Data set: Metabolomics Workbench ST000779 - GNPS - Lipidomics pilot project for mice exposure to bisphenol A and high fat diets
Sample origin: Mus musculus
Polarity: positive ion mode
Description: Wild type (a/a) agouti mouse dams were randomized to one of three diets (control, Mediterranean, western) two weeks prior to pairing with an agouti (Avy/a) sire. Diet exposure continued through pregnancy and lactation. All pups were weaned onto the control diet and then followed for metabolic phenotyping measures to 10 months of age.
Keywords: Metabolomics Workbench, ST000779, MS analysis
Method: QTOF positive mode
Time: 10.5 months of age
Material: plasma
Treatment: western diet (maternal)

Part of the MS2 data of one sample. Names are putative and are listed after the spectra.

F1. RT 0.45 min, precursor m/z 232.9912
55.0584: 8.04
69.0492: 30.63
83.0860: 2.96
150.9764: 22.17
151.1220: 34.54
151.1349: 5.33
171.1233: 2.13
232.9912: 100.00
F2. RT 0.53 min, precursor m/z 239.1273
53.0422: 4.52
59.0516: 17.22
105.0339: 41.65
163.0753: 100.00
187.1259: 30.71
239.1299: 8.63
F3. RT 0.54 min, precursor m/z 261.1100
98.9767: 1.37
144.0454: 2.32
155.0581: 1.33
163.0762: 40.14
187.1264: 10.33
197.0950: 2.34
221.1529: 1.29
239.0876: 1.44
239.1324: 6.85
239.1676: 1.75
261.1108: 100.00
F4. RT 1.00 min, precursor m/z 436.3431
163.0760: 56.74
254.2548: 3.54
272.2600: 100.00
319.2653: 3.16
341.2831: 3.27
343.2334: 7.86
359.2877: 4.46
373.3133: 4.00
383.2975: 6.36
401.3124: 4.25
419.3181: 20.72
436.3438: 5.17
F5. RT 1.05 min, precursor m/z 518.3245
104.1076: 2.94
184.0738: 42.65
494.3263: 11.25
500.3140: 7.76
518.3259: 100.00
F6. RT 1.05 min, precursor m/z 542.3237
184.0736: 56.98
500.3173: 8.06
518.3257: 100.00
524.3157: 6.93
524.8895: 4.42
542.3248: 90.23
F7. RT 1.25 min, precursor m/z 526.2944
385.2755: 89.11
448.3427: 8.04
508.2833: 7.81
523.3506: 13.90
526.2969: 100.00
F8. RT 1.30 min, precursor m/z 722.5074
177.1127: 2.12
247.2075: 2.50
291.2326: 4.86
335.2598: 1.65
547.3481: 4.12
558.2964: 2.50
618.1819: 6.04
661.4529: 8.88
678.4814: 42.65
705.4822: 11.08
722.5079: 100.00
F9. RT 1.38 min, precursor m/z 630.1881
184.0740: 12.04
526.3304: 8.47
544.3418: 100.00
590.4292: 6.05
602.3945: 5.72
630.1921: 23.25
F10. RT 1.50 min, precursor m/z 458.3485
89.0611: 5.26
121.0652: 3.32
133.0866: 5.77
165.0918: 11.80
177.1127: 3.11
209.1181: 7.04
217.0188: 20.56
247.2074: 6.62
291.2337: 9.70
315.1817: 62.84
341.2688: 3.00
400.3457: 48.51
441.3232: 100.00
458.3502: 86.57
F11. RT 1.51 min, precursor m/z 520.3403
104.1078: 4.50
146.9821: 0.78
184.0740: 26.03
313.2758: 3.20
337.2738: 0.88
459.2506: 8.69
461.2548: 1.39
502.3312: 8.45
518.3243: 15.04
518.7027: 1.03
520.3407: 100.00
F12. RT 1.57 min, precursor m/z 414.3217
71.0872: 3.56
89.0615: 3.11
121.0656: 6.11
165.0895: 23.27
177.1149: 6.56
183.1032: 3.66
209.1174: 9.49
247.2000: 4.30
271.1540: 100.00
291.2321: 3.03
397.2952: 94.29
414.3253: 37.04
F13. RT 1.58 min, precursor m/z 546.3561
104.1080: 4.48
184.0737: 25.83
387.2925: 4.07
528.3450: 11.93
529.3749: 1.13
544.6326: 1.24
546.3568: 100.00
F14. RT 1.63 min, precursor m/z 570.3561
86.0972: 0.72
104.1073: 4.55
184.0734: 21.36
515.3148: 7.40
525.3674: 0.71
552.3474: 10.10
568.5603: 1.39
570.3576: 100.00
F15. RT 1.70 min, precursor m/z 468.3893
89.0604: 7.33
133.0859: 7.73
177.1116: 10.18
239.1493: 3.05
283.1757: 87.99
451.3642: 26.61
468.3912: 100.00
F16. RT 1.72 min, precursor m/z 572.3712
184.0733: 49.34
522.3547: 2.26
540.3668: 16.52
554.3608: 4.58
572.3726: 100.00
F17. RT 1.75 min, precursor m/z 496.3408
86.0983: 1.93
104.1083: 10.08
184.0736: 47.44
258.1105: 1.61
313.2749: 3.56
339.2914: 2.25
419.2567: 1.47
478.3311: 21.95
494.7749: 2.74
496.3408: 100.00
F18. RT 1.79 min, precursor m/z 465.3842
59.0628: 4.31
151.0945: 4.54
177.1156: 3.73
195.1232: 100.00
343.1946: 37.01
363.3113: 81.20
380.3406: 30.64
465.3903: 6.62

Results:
F1 (232.9912): No annotation.
F2 (239.1273): Ion C13H19O4+, likely [M+H]+ of C13H18O4; structure open.
Chance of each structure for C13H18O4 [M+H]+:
1-(2-hydroxypropoxy)propan-2-yl benzoate, CC(O)COCC(C)OC(=O)c1ccccc1: 30%
3-(3-hydroxypropoxy)propyl benzoate, O=C(OCCCOCCCO)c1ccccc1: 12%
2-(2-hydroxypropoxy)propyl benzoate, CC(O)COC(C)COC(=O)c1ccccc1: 6%
1-(1-hydroxypropan-2-yloxy)propan-2-yl benzoate, CC(CO)OCC(C)OC(=O)c1ccccc1: 6%
2-(1-hydroxypropan-2-yloxy)propyl benzoate, CC(CO)OC(C)COC(=O)c1ccccc1: 3%
other: 43%
Peaks:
239.1299 C13H19O4+ precursor
163.0753 C10H11O2+ loss of C3H8O2
105.0339 C7H5O+
F3 (261.1100): Ion C13H18NaO4+, likely [M+Na]+ of C13H18O4; structure open. Class: Benzene and substituted derivatives. This ion alone may not settle the call.
Peaks:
261.1108 C13H18NaO4+ precursor
197.0950 C12H14NaO+ loss of CH2O2 + H2O
163.0762 C10H11O2+ loss of C3H7NaO2
F4 (436.3431): The ion is C26H46NO4+.
Peaks:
436.3438 C26H46NO4+ precursor
419.3181 C26H43O4+ loss of NH3
383.2975 C26H39O2+ loss of 2 H2O + NH3
373.3133 C25H41O2+ loss of CH5NO2
272.2600 C16H34NO2+
163.0760 C10H11O2+
F5 (518.3245): Level 3: LPC 18:3 | C26H48NO7P | [M+H]+. May be an in-source fragment of F6.
Peaks:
518.3259 C26H49NO7P+ precursor
500.3140 C26H47NO6P+ loss of H2O
184.0738 C5H15NO4P+
104.1076 C5H14NO+
F6 (542.3237): lysophosphatidylcholine; LPC 20:5; C28H48NO7P; [M+H]+.
Peaks:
542.3248 C28H49NO7P+ precursor
524.3157 C28H47NO6P+ loss of H2O
500.3173 C26H47NO6P+ loss of C2H2O
184.0736 C5H15NO4P+
F7 (526.2944): [M+H]+ of LPE 22:6, C27H44NO7P (rule-based lipid annotation).
Peaks:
526.2969 C27H45NO7P+ precursor
508.2833 C27H43NO6P+ loss of H2O
385.2755 C25H37O3+
F8 (722.5074): The ion is C37H72NO12+.
Peaks:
722.5079 C37H72NO12+ precursor
705.4822 C37H69O12+ loss of NH3
678.4814 C35H68NO11+ loss of C2H4O
661.4529 C35H65O11+ loss of C2H7NO
547.3481 C28H51O10+
291.2326 C19H31O2+
247.2075 C17H27O+
177.1127 C8H17O4+
F9 (630.1881): Not annotated.
F10 (458.3485): The ion is C25H48NO6+.
Peaks:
458.3502 C25H48NO6+ precursor
441.3232 C25H45O6+ loss of NH3
400.3457 C23H46NO4+ loss of C2H2O2
315.1817 C16H27O6+
247.2074 C17H27O+
209.1181 C12H17O3+
165.0918 C10H13O2+
F11 (520.3403): The ion is C26H51NO7P+.
Peaks:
520.3407 C26H51NO7P+ precursor
502.3312 C26H49NO6P+ loss of H2O
313.2758 C19H37O3+
184.0740 C5H15NO4P+
104.1078 C5H14NO+
F12 (414.3217): Ion C23H44NO5+, likely [M+NH4]+ of C23H40O5; structure open.
Chance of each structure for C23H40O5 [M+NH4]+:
CCCCCCC(C)(C)c1ccc(OCCOCCOCCOCCO)cc1: 30%
other: 70%
Peaks:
414.3253 C23H44NO5+ precursor
397.2952 C23H41O5+ loss of NH3
271.1540 C14H23O5+
209.1174 C12H17O3+
121.0656 C8H9O+
F13 (546.3561): lysophosphatidylcholine; LPC 20:3; C28H52NO7P; [M+H]+.
Peaks:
546.3568 C28H53NO7P+ precursor
528.3450 C28H51NO6P+ loss of H2O
387.2925 C25H39O3+
184.0737 C5H15NO4P+
104.1080 C5H14NO+
F14 (570.3561): LPC 22:5, C30H52NO7P, [M+H]+; lysophosphatidylcholine by its class-specific fragments.
Peaks:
570.3576 C30H53NO7P+ precursor
552.3474 C30H51NO6P+ loss of H2O
515.3148 C27H48O7P+ loss of C3H5N
184.0734 C5H15NO4P+
104.1073 C5H14NO+
F15 (468.3893): Ion C24H54NO7+, likely [M+NH4]+ of C24H50O7; structure open. Class: Organooxygen compounds.
Chance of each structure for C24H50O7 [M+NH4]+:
Hexaethylene glycol monododecyl ether, CCCCCCCCCCCCOCCOCCOCCOCCOCCOCCO: 45%
CCCCCCCCCCC(C)OCCOCCOCCOCCOCCOCCO (in silico): 4%
CCCCCCCC(CCCC)OCCOCCOCCOCCOCCOCCO: 3%
other: 48%
Peaks:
468.3912 C24H54NO7+ precursor
451.3642 C24H51O7+ loss of NH3
283.1757 C12H27O7+
F16 (572.3712): The ion is C30H55NO7P+.
Peaks:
572.3726 C30H55NO7P+ precursor
554.3608 C30H53NO6P+ loss of H2O
522.3547 C26H53NO7P+ loss of C4H2
184.0733 C5H15NO4P+
F17 (496.3408): [M+H]+ of LPC 16:0, C24H50NO7P (rule-based lipid annotation). The spectrum gives chain length, not branching or attachment site.
Peaks:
496.3408 C24H51NO7P+ precursor
478.3311 C24H49NO6P+ loss of H2O
339.2914 C21H39O3+
313.2749 C19H37O3+
184.0736 C5H15NO4P+
104.1083 C5H14NO+
F18 (465.3842): No annotation.
